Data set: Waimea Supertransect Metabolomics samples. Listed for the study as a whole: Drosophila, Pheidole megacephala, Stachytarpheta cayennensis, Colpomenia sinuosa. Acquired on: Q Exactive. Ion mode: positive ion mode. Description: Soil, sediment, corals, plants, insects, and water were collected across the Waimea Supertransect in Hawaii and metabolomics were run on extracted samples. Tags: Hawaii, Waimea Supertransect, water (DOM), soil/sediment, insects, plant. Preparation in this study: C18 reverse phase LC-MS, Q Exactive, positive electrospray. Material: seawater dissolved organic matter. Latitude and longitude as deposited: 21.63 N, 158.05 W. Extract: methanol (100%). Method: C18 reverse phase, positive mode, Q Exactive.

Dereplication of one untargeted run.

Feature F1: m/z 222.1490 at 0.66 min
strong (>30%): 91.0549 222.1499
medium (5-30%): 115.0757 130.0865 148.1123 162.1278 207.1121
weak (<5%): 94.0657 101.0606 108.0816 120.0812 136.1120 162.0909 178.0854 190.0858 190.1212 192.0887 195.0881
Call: Ion formula C13H20NO2+; adduct and structure open.
Peak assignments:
  91.0549: C7H7+
  94.0657: C6H8N+
  101.0606: C5H9O2+
  115.0757: C6H11O2+
  130.0865: C6H12NO2+ (loss of C7H8)
  148.1123: C10H14N+ (loss of C3H6O2)
  162.1278: C11H16N+ (loss of C2H4O2)
  222.1499: C13H20NO2+ (precursor)

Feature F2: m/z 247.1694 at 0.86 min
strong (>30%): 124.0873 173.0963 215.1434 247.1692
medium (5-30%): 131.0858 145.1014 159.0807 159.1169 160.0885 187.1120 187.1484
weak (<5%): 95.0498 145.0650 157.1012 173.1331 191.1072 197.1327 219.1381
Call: Ion formula C16H23O2+; adduct and structure open.
Peak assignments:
  95.0498: C6H7O+
  131.0858: C10H11+
  145.0650: C10H9O+
  145.1014: C11H13+
  157.1012: C12H13+ (loss of C4H10O2)
  159.0807: C11H11O+ (loss of C5H12O)
  159.1169: C12H15+ (loss of C4H8O2)
  160.0885: C11H12O+•
  173.0963: C12H13O+ (loss of C4H10O)
  173.1331: C13H17+ (loss of C3H6O2)
  187.1120: C13H15O+ (loss of C3H8O)
  187.1484: C14H19+ (loss of C2H4O2)
  191.1072: C12H15O2+ (loss of C4H8)
  197.1327: C15H17+ (loss of CH6O2)
  215.1434: C15H19O+ (loss of CH4O)
  219.1381: C14H19O2+ (loss of C2H4)
  247.1692: C16H23O2+ (precursor)

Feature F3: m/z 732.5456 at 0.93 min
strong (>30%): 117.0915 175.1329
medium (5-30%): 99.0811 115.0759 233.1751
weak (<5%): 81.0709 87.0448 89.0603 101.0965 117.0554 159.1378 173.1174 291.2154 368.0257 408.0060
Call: [M+NH4]+ of C36H74O13: PPG (12), CC(O)COC(C)COC(C)COC(C)COC(C)COC(C)COC(C)COC(C)COC(C)COC(C)COC(C)COC(C)CO, or an isomer much like it.
Peak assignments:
  99.0811: C6H11O+
  101.0965: C6H13O+
  115.0759: C6H11O2+
  117.0915: C6H13O2+
  175.1329: C9H19O3+
  233.1751: C12H25O4+
Candidates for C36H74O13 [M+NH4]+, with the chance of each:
  PPG (12), CC(O)COC(C)COC(C)COC(C)COC(C)COC(C)COC(C)COC(C)COC(C)COC(C)COC(C)COC(C)CO, p=0.45
  something else, p=0.55

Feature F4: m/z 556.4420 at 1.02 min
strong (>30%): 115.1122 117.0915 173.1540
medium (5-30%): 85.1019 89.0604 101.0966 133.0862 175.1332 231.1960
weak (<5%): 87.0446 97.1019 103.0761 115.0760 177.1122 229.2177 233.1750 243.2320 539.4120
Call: Ion C28H62NO9+, likely [M+NH4]+ of C28H58O9; structure open. Likely class: Organooxygen compounds.
Peak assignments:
  85.1019: C6H13+
  89.0604: C4H9O2+
  97.1019: C7H13+
  101.0966: C6H13O+
  115.1122: C7H15O+
  117.0915: C6H13O2+
  133.0862: C6H13O3+
  173.1540: C10H21O2+
  175.1332: C9H19O3+
  229.2177: C14H29O2+
  231.1960: C13H27O3+
  243.2320: C15H31O2+
Candidates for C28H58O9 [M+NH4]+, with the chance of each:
  CCCCOCC(C)OCC(C)OCC(C)OCC(C)OCC(C)OCC(C)OCC(C)OCC(C)O, p=0.10
  something else, p=0.90

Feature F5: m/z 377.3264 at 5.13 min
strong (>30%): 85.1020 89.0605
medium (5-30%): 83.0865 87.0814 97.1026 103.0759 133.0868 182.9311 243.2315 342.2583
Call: Ion C21H45O5+, likely [M+H]+ of C21H44O5; structure open.
Peak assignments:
  83.0865: C6H11+
  85.1020: C6H13+
  87.0814: C5H11O+
  97.1026: C7H13+
  103.0759: C5H11O2+
